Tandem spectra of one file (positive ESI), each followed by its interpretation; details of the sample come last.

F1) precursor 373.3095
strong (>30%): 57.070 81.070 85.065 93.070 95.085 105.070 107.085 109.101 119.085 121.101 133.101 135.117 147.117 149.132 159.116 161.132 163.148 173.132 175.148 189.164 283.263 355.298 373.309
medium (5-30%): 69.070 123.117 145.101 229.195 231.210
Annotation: The ion is C25H41O2+. Retention 8.4 min.

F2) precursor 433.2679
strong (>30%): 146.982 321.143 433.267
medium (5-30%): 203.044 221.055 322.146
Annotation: Fragments: 321.143 C12H27NaO6P+, 221.055 C6H15NaO5P+, 203.044 C6H13NaO4P+, 146.982 C2H5NaO4P+. C20H43NaO6P+; most likely C20H43O6P as [M+Na]+. No structure assigned. Retention 7.9 min.
Structure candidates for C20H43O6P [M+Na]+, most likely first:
CCCCCCCCOP(=O)(OCCOCCCC)OCCOCCCC (in silico): 0.08
CCCCOCCOP(=O)(OCCOCCCC)OCC(CC)CCCC (in silico): 0.08
something else: 0.84

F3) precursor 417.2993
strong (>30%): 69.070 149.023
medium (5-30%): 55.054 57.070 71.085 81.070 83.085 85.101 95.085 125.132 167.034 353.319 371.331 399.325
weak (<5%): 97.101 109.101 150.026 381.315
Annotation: Fragment formulas: 149.023 C8H5O3+, 85.101 C6H13+, 83.085 C6H11+, 71.085 C5H11+, 69.070 C5H9+, 57.070 C4H9+. Ion formula probably C26H41O4+. Retention 8.4 min.

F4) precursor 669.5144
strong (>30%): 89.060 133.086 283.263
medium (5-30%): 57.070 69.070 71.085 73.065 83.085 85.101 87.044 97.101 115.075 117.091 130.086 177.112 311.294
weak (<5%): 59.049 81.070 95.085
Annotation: The ion is C35H73O11+. Retention 8.4 min.

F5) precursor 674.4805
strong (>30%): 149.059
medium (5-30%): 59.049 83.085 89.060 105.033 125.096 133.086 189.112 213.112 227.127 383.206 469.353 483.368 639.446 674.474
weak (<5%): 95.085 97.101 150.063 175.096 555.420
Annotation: C36H68NO10+; most likely C36H64O10 as [M+NH4]+. No structure assigned. Retention 8.8 min.
Structure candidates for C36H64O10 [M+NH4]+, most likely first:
CCCCCCCCCCCCCOCCOCCOCCOCCOCCOCCOCCOCCOC(=O)c1ccccc1: 0.30
something else: 0.70

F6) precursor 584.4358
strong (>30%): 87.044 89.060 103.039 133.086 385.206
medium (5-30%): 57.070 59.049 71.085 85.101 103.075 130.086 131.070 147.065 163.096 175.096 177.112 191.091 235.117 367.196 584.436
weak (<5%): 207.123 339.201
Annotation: C29H62NO10+; most likely C29H58O10 as [M+NH4]+. No structure assigned. Retention 7.5 min.
Structure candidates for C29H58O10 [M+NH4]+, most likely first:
CCCCCCCCCCCCCOCCOCCOCCOCCOCCOCCOCCOCC(=O)O: 0.24
something else: 0.76

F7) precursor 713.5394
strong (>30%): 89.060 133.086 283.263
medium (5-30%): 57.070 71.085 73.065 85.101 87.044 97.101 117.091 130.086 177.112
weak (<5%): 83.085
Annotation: The ion is C37H77O12+. Retention 8.3 min.

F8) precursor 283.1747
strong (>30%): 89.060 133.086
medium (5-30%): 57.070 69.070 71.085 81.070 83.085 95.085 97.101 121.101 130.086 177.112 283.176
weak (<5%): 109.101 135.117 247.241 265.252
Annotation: The ion is C12H27O7+. Possibly formed in the source. Retention 8.0 min.

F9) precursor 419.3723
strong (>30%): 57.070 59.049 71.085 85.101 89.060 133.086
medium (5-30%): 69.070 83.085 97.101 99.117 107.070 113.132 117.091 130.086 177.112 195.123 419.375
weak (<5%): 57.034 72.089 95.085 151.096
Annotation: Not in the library, but it fragments like 3,6,9,12-Tetraoxatetracosan-1-ol (CCCCCCCCCCCCOCCOCCOCCOCCO) offset by +56.0626 = +C4H8. That gives C24H50O5 ([M+H]+). Reads as C4H8 more (longer chain). Treat the relationship as a lead only. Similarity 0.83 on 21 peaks. Retention 8.8 min.

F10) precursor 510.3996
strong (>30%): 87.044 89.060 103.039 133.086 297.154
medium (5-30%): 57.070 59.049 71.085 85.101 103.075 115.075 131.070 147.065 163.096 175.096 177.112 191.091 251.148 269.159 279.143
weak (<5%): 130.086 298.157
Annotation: C26H56NO8+; most likely C26H52O8 as [M+NH4]+. No structure assigned. Retention 7.9 min.
Structure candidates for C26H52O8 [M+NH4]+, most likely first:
CCCCCCCCCCCCCCOCCOCCOCCOCCOCCOCC(=O)O: 0.13
something else: 0.87

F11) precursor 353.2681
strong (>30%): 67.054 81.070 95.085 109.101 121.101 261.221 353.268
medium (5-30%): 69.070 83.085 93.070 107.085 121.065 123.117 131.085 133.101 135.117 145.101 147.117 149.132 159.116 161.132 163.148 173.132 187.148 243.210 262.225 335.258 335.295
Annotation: Fragments: 261.221 C18H29O+, 95.085 C7H11+, 81.070 C6H9+. Lipid MG 18:3 (C21H36O4, [M+H]+); chains and positions are not fixed. Retention 7.1 min.

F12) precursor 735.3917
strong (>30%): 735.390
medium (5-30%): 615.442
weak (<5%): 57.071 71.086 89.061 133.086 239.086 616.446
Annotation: Unknown. Retention 7.7 min.

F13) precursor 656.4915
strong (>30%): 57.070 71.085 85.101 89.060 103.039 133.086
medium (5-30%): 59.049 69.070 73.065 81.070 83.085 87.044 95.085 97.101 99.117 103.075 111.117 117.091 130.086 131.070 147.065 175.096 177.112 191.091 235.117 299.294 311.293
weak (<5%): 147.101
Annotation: Fragment formulas: 133.086 C6H13O3+, 103.039 C4H7O3+, 89.060 C4H9O2+, 85.101 C6H13+, 71.085 C5H11+, 57.070 C4H9+. The ion is C33H70NO11+. Likely class: Carboxylic acids and derivatives. Retention 8.3 min.

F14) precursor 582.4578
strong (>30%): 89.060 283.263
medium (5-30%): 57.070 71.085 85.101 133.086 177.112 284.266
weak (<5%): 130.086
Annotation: Fragment formulas: 283.263 C18H35O2+, 133.086 C6H13O3+, 89.060 C4H9O2+, 71.085 C5H11+. The ion is C30H64NO9+. Retention 8.4 min.

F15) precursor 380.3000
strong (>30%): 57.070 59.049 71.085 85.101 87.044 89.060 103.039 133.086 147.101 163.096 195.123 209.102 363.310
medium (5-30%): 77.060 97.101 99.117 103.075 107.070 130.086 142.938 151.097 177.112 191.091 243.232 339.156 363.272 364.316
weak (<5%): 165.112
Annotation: Peaks explained: 163.096 C7H15O4+, 103.039 C4H7O3+, 89.060 C4H9O2+, 57.070 C4H9+. C19H42NO6+; most likely C19H38O6 as [M+NH4]+. No structure assigned. Likely class: Carboxylic acids and derivatives. Retention 7.0 min.
Structure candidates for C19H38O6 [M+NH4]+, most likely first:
2-[2-[2-(2-undecoxyethoxy)ethoxy]ethoxy]acetic acid, CCCCCCCCCCCOCCOCCOCCOCC(=O)O: 0.41
something else: 0.59

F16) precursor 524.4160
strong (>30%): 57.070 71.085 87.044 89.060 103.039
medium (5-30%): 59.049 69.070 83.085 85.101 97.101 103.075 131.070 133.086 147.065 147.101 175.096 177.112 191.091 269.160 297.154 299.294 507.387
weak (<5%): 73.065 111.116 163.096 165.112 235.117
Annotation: C27H58NO8+; most likely C27H54O8 as [M+NH4]+. No structure assigned. Retention 8.3 min.

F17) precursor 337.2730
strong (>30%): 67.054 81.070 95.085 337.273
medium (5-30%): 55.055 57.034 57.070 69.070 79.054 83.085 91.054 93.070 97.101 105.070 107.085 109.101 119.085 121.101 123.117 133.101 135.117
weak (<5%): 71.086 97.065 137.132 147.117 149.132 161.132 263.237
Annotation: The ion is C21H37O3+. Retention 7.0 min.

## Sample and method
Source given for the study: built environment
Mass spectrometer: Q Exactive
Method: C18 positive ESI Q Exactive Plus
Surface location: floor_by_exit
Extract: 50% ethanol
Material: linoleum surface swab
Setting: research building
Data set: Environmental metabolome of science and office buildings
Tags: built environment
